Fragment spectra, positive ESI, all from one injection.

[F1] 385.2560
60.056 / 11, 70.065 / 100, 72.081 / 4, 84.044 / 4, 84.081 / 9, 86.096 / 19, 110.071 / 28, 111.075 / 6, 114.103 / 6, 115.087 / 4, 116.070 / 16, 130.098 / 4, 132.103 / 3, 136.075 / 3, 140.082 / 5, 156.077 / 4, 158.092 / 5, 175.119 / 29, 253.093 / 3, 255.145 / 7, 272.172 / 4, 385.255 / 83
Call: C17H32N6O4, [M+H]+: CCC(C)C(N)C(=O)N1CCCC1C(=O)NC(CCCN=C(N)N)C(=O)O or an isomer (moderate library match). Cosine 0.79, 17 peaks. RT 1.1 min.
Peaks: 385.255 precursor | 272.172 C11H22N5O3+ loss of C6H11NO | 255.145 C11H19N4O3+ loss of C6H14N2O | 175.119 C6H15N4O2+ | 158.092 C6H12N3O2+ | 140.082 C6H10N3O+ | 130.098 C5H12N3O+ | 116.070 C5H10NO2+ | 115.087 C5H11N2O+ | 114.103 C5H12N3+ | 110.071 C5H8N3+ | 86.096 C5H12N+ | 84.081 C5H10N+ | 84.044 C4H6NO+ | 72.081 C4H10N+ | 70.065 C4H8N+

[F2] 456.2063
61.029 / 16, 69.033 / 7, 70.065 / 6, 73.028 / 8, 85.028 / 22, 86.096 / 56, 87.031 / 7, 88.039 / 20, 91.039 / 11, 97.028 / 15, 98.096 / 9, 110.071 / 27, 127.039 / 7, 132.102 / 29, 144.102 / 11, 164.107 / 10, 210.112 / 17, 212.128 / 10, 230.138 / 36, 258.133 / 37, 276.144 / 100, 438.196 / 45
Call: Composition C18H34NO12+; not identified further. RT 1.1 min.
Peaks: 438.196 C18H32NO11+ loss of H2O | 276.144 C12H22NO6+ loss of C6H12O6 | 258.133 C12H20NO5+ loss of C6H14O7 | 230.138 C11H20NO4+ | 212.128 C11H18NO3+ | 210.112 C11H16NO3+ | 164.107 C10H14NO+ | 144.102 C7H14NO2+ | 132.102 C6H14NO2+ | 127.039 C6H7O3+ | 98.096 C6H12N+ | 97.028 C5H5O2+ | 91.039 C3H7O3+ | 88.039 C3H6NO2+ | 86.096 C5H12N+ | 85.028 C4H5O2+ | 73.028 C3H5O2+ | 70.065 C4H8N+ | 69.033 C4H5O+ | 61.029 C2H5O2+

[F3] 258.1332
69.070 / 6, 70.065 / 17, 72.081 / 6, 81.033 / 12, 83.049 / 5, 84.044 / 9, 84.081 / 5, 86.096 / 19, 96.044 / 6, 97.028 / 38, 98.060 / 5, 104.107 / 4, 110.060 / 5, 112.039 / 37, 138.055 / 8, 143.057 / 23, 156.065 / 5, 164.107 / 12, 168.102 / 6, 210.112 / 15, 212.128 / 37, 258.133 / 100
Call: Composition C12H20NO5+; not identified further. RT 1.1 min.
Peaks: 258.133 precursor | 212.128 C11H18NO3+ loss of CH2O2 | 210.112 C11H16NO3+ loss of CH4O2 | 168.102 C9H14NO2+ loss of C3H6O3 | 164.107 C10H14NO+ loss of C2H6O4 | 156.065 C7H10NO3+ loss of C5H10O2 | 138.055 C7H8NO2+ loss of C5H12O3 | 112.039 C5H6NO2+ loss of C7H14O3 | 110.060 C6H8NO+ loss of C6H12O4 | 104.107 C5H14NO+ loss of C7H6O4 | 98.060 C5H8NO+ loss of C7H12O4 | 97.028 C5H5O2+ loss of C7H15NO3 | 96.044 C5H6NO+ loss of C7H14O4 | 86.096 C5H12N+ loss of C7H8O5 | 84.081 C5H10N+ loss of C7H10O5 | 84.044 C4H6NO+ loss of C8H14O4 | 83.049 C5H7O+ loss of C7H13NO4 | 81.033 C5H5O+ loss of C7H15NO4 | 72.081 C4H10N+ loss of C8H10O5 | 70.065 C4H8N+ loss of C8H12O5 | 69.070 C5H9+ loss of C7H11NO5

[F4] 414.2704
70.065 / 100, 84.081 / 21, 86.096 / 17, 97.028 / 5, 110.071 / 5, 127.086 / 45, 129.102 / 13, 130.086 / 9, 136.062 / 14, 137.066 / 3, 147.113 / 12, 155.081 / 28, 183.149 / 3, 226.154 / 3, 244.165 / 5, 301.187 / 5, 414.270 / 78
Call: Ion C19H36N5O5+, likely [M+H]+ of C19H35N5O5; structure open. Class: Polypeptides. RT 1.2 min.
Ranked candidates for C19H35N5O5 [M+H]+: CC(C)CC(N)C(=O)NCC(=O)N1CCCC1C(=O)NC(CCCCN)C(=O)O (in silico) (11%) | CCC(C)C(N)C(=O)NCC(=O)N1CCCC1C(=O)NC(CCCCN)C(=O)O (in silico) (6%) | none of these (83%)
Peaks: 414.270 precursor | 301.187 C13H25N4O4+ loss of C6H11NO | 244.165 C11H22N3O3+ loss of C8H14N2O2 | 155.081 C7H11N2O2+ | 147.113 C6H15N2O2+ | 136.062 C5H6N5+ | 130.086 C6H12NO2+ | 129.102 C6H13N2O+ | 127.086 C6H11N2O+ | 110.071 C5H8N3+ | 97.028 C5H5O2+ | 86.096 C5H12N+ | 84.081 C5H10N+ | 70.065 C4H8N+

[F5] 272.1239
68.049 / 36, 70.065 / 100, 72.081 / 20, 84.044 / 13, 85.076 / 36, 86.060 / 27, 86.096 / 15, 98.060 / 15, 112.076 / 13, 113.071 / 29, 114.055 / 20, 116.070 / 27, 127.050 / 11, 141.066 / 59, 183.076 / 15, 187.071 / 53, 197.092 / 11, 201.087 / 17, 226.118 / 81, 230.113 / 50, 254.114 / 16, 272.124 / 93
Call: Composition C11H18N3O5+; not identified further. RT 1.2 min.
Peaks: 272.124 precursor | 254.114 C11H16N3O4+ loss of H2O | 230.113 C9H16N3O4+ loss of C2H2O | 226.118 C10H16N3O3+ loss of CH2O2 | 201.087 C8H13N2O4+ loss of C3H5NO | 197.092 C9H13N2O3+ loss of C2H5NO2 | 187.071 C7H11N2O4+ loss of C4H7NO | 183.076 C8H11N2O3+ loss of C3H7NO2 | 141.066 C6H9N2O2+ loss of C5H9NO3 | 127.050 C5H7N2O2+ loss of C6H11NO3 | 116.070 C5H10NO2+ loss of C6H8N2O3 | 114.055 C5H8NO2+ loss of C6H10N2O3 | 113.071 C5H9N2O+ loss of C6H9NO4 | 112.076 C6H10NO+ loss of C5H8N2O4 | 98.060 C5H8NO+ loss of C6H10N2O4 | 86.096 C5H12N+ loss of C6H6N2O5 | 86.060 C4H8NO+ loss of C7H10N2O4 | 85.076 C4H9N2+ loss of C7H9NO5 | 84.044 C4H6NO+ loss of C7H12N2O4 | 72.081 C4H10N+ | 70.065 C4H8N+ | 68.049 C4H6N+

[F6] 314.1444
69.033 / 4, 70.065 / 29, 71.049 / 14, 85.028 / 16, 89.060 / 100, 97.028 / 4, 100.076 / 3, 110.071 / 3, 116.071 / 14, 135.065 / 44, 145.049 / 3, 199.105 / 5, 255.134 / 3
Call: Composition C11H24NO9+; not identified further. RT 1.2 min.
Peaks: 135.065 C5H11O4+ loss of C6H13NO5 | 97.028 C5H5O2+ | 89.060 C4H9O2+ | 85.028 C4H5O2+ | 71.049 C4H7O+ | 69.033 C4H5O+

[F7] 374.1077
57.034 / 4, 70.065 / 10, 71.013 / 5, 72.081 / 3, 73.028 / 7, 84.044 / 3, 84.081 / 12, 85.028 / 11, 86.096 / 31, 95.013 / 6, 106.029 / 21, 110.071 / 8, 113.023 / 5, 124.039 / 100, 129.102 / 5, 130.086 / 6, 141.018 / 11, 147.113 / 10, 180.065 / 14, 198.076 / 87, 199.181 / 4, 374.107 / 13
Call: Composition C15H20NO10+; not identified further. Class: Organooxygen compounds. RT 1.2 min.
Peaks: 374.107 precursor | 198.076 C9H12NO4+ loss of C6H8O6 | 180.065 C9H10NO3+ loss of C6H10O7 | 141.018 C6H5O4+ | 130.086 C6H12NO2+ | 124.039 C6H6NO2+ | 113.023 C5H5O3+ | 106.029 C6H4NO+ | 95.013 C5H3O2+ | 86.096 C5H12N+ | 85.028 C4H5O2+ | 84.081 C5H10N+ | 73.028 C3H5O2+ | 71.013 C3H3O2+ | 70.065 C4H8N+ | 57.034 C3H5O+

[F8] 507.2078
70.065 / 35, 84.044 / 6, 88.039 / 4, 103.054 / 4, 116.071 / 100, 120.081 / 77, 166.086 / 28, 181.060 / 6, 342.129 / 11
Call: Ion C23H31N4O9+, likely [M+H]+ of C23H30N4O9; structure open. RT 1.3 min.
Ranked candidates for C23H30N4O9 [M+H]+: NC(CCC(=O)O)C(=O)NC(CC(=O)O)C(=O)NC(Cc1ccccc1)C(=O)N1CCCC1C(=O)O (in silico) (20%) | none of these (80%)
Peaks: 342.129 C14H20N3O7+ loss of C9H11NO2 | 181.060 C8H9N2O3+ | 166.086 C9H12NO2+ | 120.081 C8H10N+ | 116.071 C5H10NO2+ | 84.044 C4H6NO+ | 70.065 C4H8N+

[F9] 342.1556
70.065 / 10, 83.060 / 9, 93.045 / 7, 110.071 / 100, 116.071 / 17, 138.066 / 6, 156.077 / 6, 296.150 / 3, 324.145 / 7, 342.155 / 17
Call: Tentative: His Trp from METLIN (C17H19N5O3, [M+H]+), NC(Cc1c[nH]cn1)C(=O)NC(Cc1c[nH]c2ccccc12)C(=O)O, or a close isomer. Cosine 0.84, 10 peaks. RT 1.7 min.
Peaks: 342.155 precursor | 324.145 C17H18N5O2+ loss of H2O | 296.150 C16H18N5O+ loss of CH2O2 | 156.077 C6H10N3O2+ loss of C11H10N2O | 138.066 C6H8N3O+ | 110.071 C5H8N3+ | 83.060 C4H7N2+

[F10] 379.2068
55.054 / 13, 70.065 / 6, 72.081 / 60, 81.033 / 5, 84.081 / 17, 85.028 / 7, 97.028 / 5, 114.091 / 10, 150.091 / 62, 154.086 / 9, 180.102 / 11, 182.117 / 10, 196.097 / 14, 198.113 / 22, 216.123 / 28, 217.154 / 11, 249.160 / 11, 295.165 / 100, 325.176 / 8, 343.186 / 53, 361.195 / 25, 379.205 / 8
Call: Ion C16H31N2O8+, likely [M+H]+ of C16H30N2O8; structure open. Class: Carboxylic acids and derivatives. RT 1.7 min.
Ranked candidates for C16H30N2O8 [M+H]+: CC(C)C(NC(=O)C(NCC(=O)C(O)C(O)C(O)CO)C(C)C)C(=O)O (in silico) (15%) | CC(C)C(NC(=O)C(NCC1(O)OCC(O)C(O)C1O)C(C)C)C(=O)O (in silico) (4%) | none of these (81%)
Peaks: 379.205 precursor | 361.195 C16H29N2O7+ loss of H2O | 343.186 C16H27N2O6+ loss of 2 H2O | 325.176 C16H25N2O5+ loss of 3 H2O | 295.165 C15H23N2O4+ loss of CH8O4 | 249.160 C14H21N2O2+ loss of C2H10O6 | 217.154 C10H21N2O3+ loss of C6H10O5 | 216.123 C10H18NO4+ loss of C6H13NO4 | 198.113 C10H16NO3+ loss of C6H15NO5 | 196.097 C10H14NO3+ loss of C6H17NO5 | 182.117 C10H16NO2+ loss of C6H15NO6 | 180.102 C10H14NO2+ loss of C6H17NO6 | 154.086 C8H12NO2+ | 150.091 C9H12NO+ | 114.091 C6H12NO+ | 97.028 C5H5O2+ | 85.028 C4H5O2+ | 84.081 C5H10N+ | 81.033 C5H5O+ | 72.081 C4H10N+ | 70.065 C4H8N+ | 55.054 C4H7+

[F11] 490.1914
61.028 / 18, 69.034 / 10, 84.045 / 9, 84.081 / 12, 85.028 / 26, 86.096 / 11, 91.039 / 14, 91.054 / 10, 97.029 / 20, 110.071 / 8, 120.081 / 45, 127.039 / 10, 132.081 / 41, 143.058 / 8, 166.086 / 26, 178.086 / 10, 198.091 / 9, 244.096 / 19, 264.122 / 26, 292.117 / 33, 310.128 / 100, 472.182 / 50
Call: Composition C21H32NO12+; not identified further. RT 1.8 min.
Peaks: 472.182 C21H30NO11+ loss of H2O | 310.128 C15H20NO6+ loss of C6H12O6 | 292.117 C15H18NO5+ loss of C6H14O7 | 264.122 C14H18NO4+ | 244.096 C14H14NO3+ | 198.091 C13H12NO+ | 178.086 C10H12NO2+ | 166.086 C9H12NO2+ | 132.081 C9H10N+ | 127.039 C6H7O3+ | 120.081 C8H10N+ | 97.029 C5H5O2+ | 91.054 C7H7+ | 91.039 C3H7O3+ | 86.096 C5H12N+ | 85.028 C4H5O2+ | 84.081 C5H10N+ | 84.045 C4H6NO+ | 69.034 C4H5O+ | 61.028 C2H5O2+

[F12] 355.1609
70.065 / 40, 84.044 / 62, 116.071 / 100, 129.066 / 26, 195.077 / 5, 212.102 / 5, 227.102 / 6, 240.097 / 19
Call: Ion C15H23N4O6+, likely [M+H]+ of C15H22N4O6; structure open. RT 2.2 min.
Ranked candidates for C15H22N4O6 [M+H]+: NC(=O)CCC(NC(=O)C1CCC(=O)N1)C(=O)N1CCCC1C(=O)O (in silico) (22%) | none of these (78%)
Peaks: 240.097 C10H14N3O4+ loss of C5H9NO2 | 227.102 C10H15N2O4+ loss of C5H8N2O2 | 212.102 C9H14N3O3+ loss of C6H9NO3 | 195.077 C9H11N2O3+ loss of C6H12N2O3 | 129.066 C5H9N2O2+ | 116.071 C5H10NO2+ | 84.044 C4H6NO+ | 70.065 C4H8N+

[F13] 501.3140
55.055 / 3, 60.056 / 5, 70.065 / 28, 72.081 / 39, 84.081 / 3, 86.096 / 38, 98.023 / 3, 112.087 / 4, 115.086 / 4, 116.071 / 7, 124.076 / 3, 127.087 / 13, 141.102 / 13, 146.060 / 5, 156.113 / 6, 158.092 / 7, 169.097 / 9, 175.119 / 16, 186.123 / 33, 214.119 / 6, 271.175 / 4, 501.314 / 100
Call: Ion C21H41N8O6+, likely [M+H]+ of C21H40N8O6; structure open. RT 2.3 min.
Ranked candidates for C21H40N8O6 [M+H]+: CCC(C)C(NC(=O)C(NC(=O)C(N)CC(N)=O)C(C)C)C(=O)NC(CCCNC(=N)N)C(=O)O (in silico) (10%) | CC(C)CC(NC(=O)C(NC(=O)C(N)CC(N)=O)C(C)C)C(=O)NC(CCCNC(=N)N)C(=O)O (in silico) (6%) | none of these (84%)
Peaks: 501.314 precursor | 214.119 C9H16N3O3+ | 186.123 C8H16N3O2+ | 175.119 C6H15N4O2+ | 169.097 C8H13N2O2+ | 158.092 C6H12N3O2+ | 156.113 C7H14N3O+ | 146.060 C9H8NO+ | 141.102 C7H13N2O+ | 127.087 C6H11N2O+ | 124.076 C7H10NO+ | 116.071 C5H10NO2+ | 115.086 C5H11N2O+ | 112.087 C5H10N3+ | 98.023 C4H4NO2+ | 86.096 C5H12N+ | 84.081 C5H10N+ | 72.081 C4H10N+ | 70.065 C4H8N+ | 55.055 C4H7+

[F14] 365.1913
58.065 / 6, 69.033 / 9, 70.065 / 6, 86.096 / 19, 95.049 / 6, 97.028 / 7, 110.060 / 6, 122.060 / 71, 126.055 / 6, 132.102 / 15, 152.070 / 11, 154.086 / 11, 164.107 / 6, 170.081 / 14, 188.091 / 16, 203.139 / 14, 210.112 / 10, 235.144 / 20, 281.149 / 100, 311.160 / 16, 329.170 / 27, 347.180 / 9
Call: Ion C15H29N2O8+, likely [M+H]+ of C15H28N2O8; structure open. Class: Carboxylic acids and derivatives. RT 2.6 min.
Peaks: 347.180 C15H27N2O7+ loss of H2O | 329.170 C15H25N2O6+ loss of 2 H2O | 311.160 C15H23N2O5+ loss of 3 H2O | 281.149 C14H21N2O4+ loss of CH8O4 | 235.144 C13H19N2O2+ loss of C2H10O6 | 203.139 C9H19N2O3+ loss of C6H10O5 | 188.091 C8H14NO4+ loss of C7H15NO4 | 170.081 C8H12NO3+ loss of C7H17NO5 | 164.107 C10H14NO+ | 154.086 C8H12NO2+ | 152.070 C8H10NO2+ | 132.102 C6H14NO2+ | 126.055 C6H8NO2+ | 122.060 C7H8NO+ | 110.060 C6H8NO+ | 97.028 C5H5O2+ | 95.049 C6H7O+ | 86.096 C5H12N+ | 70.065 C4H8N+ | 69.033 C4H5O+ | 58.065 C3H8N+

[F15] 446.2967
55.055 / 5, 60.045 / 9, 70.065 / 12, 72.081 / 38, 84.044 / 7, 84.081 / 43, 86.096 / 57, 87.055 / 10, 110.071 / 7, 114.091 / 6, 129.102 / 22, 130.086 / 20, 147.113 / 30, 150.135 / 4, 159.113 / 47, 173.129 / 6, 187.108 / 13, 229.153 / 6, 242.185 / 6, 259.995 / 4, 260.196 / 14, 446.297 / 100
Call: Ion C20H40N5O6+, likely [M+H]+ of C20H39N5O6; structure open. Class: Polypeptides. RT 2.7 min.
Peaks: 446.297 precursor | 260.196 C12H26N3O3+ loss of C8H14N2O3 | 187.108 C8H15N2O3+ | 173.129 C8H17N2O2+ | 159.113 C7H15N2O2+ | 147.113 C6H15N2O2+ | 130.086 C6H12NO2+ | 129.102 C6H13N2O+ | 114.091 C6H12NO+ | 110.071 C5H8N3+ | 87.055 C3H7N2O+ | 86.096 C5H12N+ | 84.081 C5H10N+ | 84.044 C4H6NO+ | 72.081 C4H10N+ | 70.065 C4H8N+ | 60.045 C2H6NO+ | 55.055 C4H7+

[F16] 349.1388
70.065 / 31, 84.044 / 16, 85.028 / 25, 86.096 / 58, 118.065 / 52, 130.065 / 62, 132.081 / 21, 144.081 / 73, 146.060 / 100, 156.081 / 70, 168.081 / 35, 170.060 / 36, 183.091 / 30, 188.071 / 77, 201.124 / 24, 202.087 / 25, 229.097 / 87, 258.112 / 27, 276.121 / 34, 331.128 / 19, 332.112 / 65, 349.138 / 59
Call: Composition C17H21N2O6+; not identified further. RT 2.8 min.
Peaks: 349.138 precursor | 332.112 C17H18NO6+ loss of NH3 | 331.128 C17H19N2O5+ loss of H2O | 258.112 C15H16NO3+ loss of C2H5NO3 | 229.097 C13H13N2O2+ loss of C4H8O4 | 202.087 C12H12NO2+ loss of C5H9NO4 | 188.071 C11H10NO2+ loss of C6H11NO4 | 183.091 C12H11N2+ loss of C5H10O6 | 170.060 C11H8NO+ loss of C6H13NO5 | 168.081 C12H10N+ loss of C5H11NO6 | 156.081 C11H10N+ loss of C6H11NO6 | 146.060 C9H8NO+ | 144.081 C10H10N+ | 132.081 C9H10N+ | 130.065 C9H8N+ | 118.065 C8H8N+ | 86.096 C5H12N+ | 85.028 C4H5O2+ | 84.044 C4H6NO+ | 70.065 C4H8N+

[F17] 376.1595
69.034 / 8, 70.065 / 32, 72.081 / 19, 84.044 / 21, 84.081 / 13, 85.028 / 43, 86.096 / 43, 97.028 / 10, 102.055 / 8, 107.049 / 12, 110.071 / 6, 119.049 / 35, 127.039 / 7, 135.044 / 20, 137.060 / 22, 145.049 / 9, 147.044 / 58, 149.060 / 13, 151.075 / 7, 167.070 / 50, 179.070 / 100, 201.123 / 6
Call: Composition C16H26NO9+; not identified further. RT 2.9 min.
Peaks: 179.070 C10H11O3+ loss of C6H15NO6 | 167.070 C9H11O3+ | 151.075 C9H11O2+ | 149.060 C9H9O2+ | 147.044 C9H7O2+ | 145.049 C6H9O4+ | 137.060 C8H9O2+ | 135.044 C8H7O2+ | 127.039 C6H7O3+ | 119.049 C8H7O+ | 107.049 C7H7O+ | 97.028 C5H5O2+ | 85.028 C4H5O2+ | 69.034 C4H5O+

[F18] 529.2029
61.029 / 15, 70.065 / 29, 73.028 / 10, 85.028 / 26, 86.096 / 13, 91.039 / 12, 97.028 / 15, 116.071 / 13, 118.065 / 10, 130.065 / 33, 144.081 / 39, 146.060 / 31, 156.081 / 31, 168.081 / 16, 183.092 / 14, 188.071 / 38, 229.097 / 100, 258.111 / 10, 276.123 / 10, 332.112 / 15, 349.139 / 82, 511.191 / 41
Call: Ion C23H33N2O12+, likely [M+H]+ of C23H32N2O12; structure open. RT 2.9 min.
Peaks: 511.191 C23H31N2O11+ loss of H2O | 349.139 C17H21N2O6+ loss of C6H12O6 | 332.112 C17H18NO6+ loss of C6H15NO6 | 276.123 C15H18NO4+ | 258.111 C15H16NO3+ | 229.097 C13H13N2O2+ | 188.071 C11H10NO2+ | 183.092 C12H11N2+ | 168.081 C12H10N+ | 156.081 C11H10N+ | 146.060 C9H8NO+ | 144.081 C10H10N+ | 130.065 C9H8N+ | 118.065 C8H8N+ | 116.071 C5H10NO2+ | 97.028 C5H5O2+ | 91.039 C3H7O3+ | 86.096 C5H12N+ | 85.028 C4H5O2+ | 73.028 C3H5O2+ | 70.065 C4H8N+ | 61.029 C2H5O2+

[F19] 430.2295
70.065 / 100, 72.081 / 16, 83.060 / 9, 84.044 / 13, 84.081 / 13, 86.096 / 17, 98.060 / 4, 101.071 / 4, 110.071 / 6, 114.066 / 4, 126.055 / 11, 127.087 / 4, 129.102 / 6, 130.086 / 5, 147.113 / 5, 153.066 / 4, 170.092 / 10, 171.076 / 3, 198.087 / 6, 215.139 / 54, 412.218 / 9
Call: Ion C18H32N5O7+, likely [M+H]+ of C18H31N5O7; structure open. RT 2.9 min.
Ranked candidates for C18H31N5O7 [M+H]+: CC(C)C(NC(=O)C1CCCN1C(=O)C(CO)NC(=O)C(N)CCC(N)=O)C(=O)O (in silico) (13%) | none of these (87%)
Peaks: 412.218 C18H30N5O6+ loss of H2O | 215.139 C10H19N2O3+ | 198.087 C8H12N3O3+ | 170.092 C7H12N3O2+ | 147.113 C6H15N2O2+ | 130.086 C6H12NO2+ | 129.102 C6H13N2O+ | 126.055 C6H8NO2+ | 110.071 C5H8N3+ | 98.060 C5H8NO+ | 86.096 C5H12N+ | 84.081 C5H10N+ | 84.044 C4H6NO+ | 83.060 C4H7N2+ | 72.081 C4H10N+ | 70.065 C4H8N+

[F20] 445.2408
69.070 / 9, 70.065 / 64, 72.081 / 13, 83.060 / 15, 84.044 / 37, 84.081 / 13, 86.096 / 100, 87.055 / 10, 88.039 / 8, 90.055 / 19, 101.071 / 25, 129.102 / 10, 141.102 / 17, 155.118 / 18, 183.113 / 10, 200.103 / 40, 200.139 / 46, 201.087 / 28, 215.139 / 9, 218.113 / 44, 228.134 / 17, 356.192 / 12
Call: Ion C18H33N6O7+, likely [M+H]+ of C18H32N6O7; structure open. Class: Polypeptides. RT 3.0 min.
Peaks: 356.192 C15H26N5O5+ loss of C3H7NO2 | 228.134 C10H18N3O3+ | 218.113 C8H16N3O4+ | 215.139 C10H19N2O3+ | 201.087 C8H13N2O4+ | 200.139 C9H18N3O2+ | 200.103 C8H14N3O3+ | 183.113 C9H15N2O2+ | 155.118 C8H15N2O+ | 141.102 C7H13N2O+ | 129.102 C6H13N2O+ | 101.071 C4H9N2O+ | 90.055 C3H8NO2+ | 88.039 C3H6NO2+ | 87.055 C3H7N2O+ | 86.096 C5H12N+ | 84.081 C5H10N+ | 84.044 C4H6NO+ | 83.060 C4H7N2+ | 72.081 C4H10N+ | 70.065 C4H8N+ | 69.070 C5H9+

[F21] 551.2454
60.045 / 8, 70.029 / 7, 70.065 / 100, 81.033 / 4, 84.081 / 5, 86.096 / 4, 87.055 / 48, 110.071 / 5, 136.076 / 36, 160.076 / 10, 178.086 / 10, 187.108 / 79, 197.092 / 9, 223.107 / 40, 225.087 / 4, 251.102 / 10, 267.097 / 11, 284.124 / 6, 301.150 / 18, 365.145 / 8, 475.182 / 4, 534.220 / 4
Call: Ion C24H35N6O9+, likely [M+H]+ of C24H34N6O9; structure open. Class: Polypeptides. RT 3.1 min.
Ranked candidates for C24H34N6O9 [M+H]+: CC(NC(=O)C1CCCN1C(=O)C(CC(N)=O)NC(=O)C(Cc1ccc(O)cc1)NC(=O)C(N)CO)C(=O)O (in silico) (21%) | none of these (79%)
Peaks: 365.145 C16H21N4O6+ loss of C8H14N2O3 | 284.124 C12H18N3O5+ | 267.097 C12H15N2O5+ | 251.102 C12H15N2O4+ | 225.087 C10H13N2O4+ | 223.107 C11H15N2O3+ | 197.092 C9H13N2O3+ | 187.108 C8H15N2O3+ | 178.086 C10H12NO2+ | 160.076 C10H10NO+ | 136.076 C8H10NO+ | 110.071 C5H8N3+ | 87.055 C3H7N2O+ | 84.081 C5H10N+ | 81.033 C5H5O+ | 70.065 C4H8N+ | 70.029 C3H4NO+ | 60.045 C2H6NO+

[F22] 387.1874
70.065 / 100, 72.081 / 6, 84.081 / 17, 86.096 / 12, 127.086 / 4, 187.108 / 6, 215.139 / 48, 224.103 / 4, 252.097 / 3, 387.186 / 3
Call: Ion C16H27N4O7+, likely [M+H]+ of C16H26N4O7; structure open. RT 3.1 min.
Ranked candidates for C16H26N4O7 [M+H]+: CC(C)C(NC(=O)C1CCCN1C(=O)CNC(=O)C(N)CC(=O)O)C(=O)O (in silico) (19%) | none of these (81%)
Peaks: 387.186 precursor | 224.103 C10H14N3O3+ loss of C6H13NO4 | 215.139 C10H19N2O3+ loss of C6H8N2O4 | 187.108 C8H15N2O3+ | 86.096 C5H12N+ | 84.081 C5H10N+ | 72.081 C4H10N+ | 70.065 C4H8N+

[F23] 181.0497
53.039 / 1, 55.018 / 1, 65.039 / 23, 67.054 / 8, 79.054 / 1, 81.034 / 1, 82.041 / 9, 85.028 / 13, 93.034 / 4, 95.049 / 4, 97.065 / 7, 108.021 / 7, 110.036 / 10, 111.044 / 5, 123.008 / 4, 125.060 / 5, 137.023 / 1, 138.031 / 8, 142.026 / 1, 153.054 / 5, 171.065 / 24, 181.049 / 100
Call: Putatively Syringic acid (C9H10O5, [M+H-H2O]+): COc1cc(C(=O)O)cc(OC)c1O. (Benzenoids / Benzene and substituted derivatives). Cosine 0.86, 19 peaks. RT 3.2 min.
Peaks: 181.049 precursor | 153.054 C8H9O3+ loss of CO | 138.031 C7H6O3+• | 125.060 C7H9O2+ loss of C2O2 | 111.044 C6H7O2+ loss of C3H2O2 | 110.036 C6H6O2+• | 108.021 C6H4O2+• | 97.065 C6H9O+ loss of C3O3 | 95.049 C6H7O+ loss of C3H2O3 | 93.034 C6H5O+ loss of C3H4O3 | 85.028 C4H5O2+ loss of C5H4O2 | 79.054 C6H7+ loss of C3H2O4 | 67.054 C5H7+ loss of C4H2O4 | 65.039 C5H5+ loss of C4H4O4 | 55.018 C3H3O+ loss of C6H6O3

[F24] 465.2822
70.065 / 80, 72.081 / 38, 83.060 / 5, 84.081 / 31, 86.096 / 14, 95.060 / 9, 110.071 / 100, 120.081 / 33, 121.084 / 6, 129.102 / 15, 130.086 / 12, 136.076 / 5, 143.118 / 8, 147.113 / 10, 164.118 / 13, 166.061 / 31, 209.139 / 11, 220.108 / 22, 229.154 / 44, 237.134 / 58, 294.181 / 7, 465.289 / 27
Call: Ion C22H37N6O5+, likely [M+H]+ of C22H36N6O5; structure open. Class: Polypeptides. RT 3.2 min.
Peaks: 294.181 C15H24N3O3+ loss of C7H13N3O2 | 237.134 C11H17N4O2+ | 229.154 C11H21N2O3+ | 220.108 C11H14N3O2+ | 166.061 C7H8N3O2+ | 164.118 C9H14N3+ | 147.113 C6H15N2O2+ | 143.118 C7H15N2O+ | 136.076 C8H10NO+ | 130.086 C6H12NO2+ | 129.102 C6H13N2O+ | 120.081 C8H10N+ | 110.071 C5H8N3+ | 95.060 C5H7N2+ | 86.096 C5H12N+ | 84.081 C5H10N+ | 83.060 C4H7N2+ | 72.081 C4H10N+ | 70.065 C4H8N+

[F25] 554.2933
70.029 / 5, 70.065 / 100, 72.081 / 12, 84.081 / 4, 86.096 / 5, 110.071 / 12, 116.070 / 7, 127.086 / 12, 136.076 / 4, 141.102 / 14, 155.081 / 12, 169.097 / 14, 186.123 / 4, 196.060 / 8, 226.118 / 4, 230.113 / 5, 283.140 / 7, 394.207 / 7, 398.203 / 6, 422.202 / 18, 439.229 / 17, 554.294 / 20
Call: Ion C24H40N7O8+, likely [M+H]+ of C24H39N7O8; structure open. RT 3.2 min.
Peaks: 554.294 precursor | 439.229 C19H31N6O6+ loss of C5H9NO2 | 422.202 C19H28N5O6+ loss of C5H12N2O2 | 398.203 C17H28N5O6+ loss of C7H12N2O2 | 394.207 C18H28N5O5+ loss of C6H12N2O3 | 283.140 C12H19N4O4+ | 230.113 C9H16N3O4+ | 196.060 C9H10NO4+ | 186.123 C8H16N3O2+ | 169.097 C8H13N2O2+ | 155.081 C7H11N2O2+ | 141.102 C7H13N2O+ | 136.076 C8H10NO+ | 127.086 C6H11N2O+ | 116.070 C5H10NO2+ | 110.071 C5H8N3+ | 86.096 C5H12N+ | 84.081 C5H10N+ | 72.081 C4H10N+ | 70.065 C4H8N+ | 70.029 C3H4NO+

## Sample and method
Organism or sample type: Mus musculus
Mass spectrometer: Q Exactive
This injection: extract: 70% methanol; material: cecum
Dataset: BAAT knockout mouse metabolome
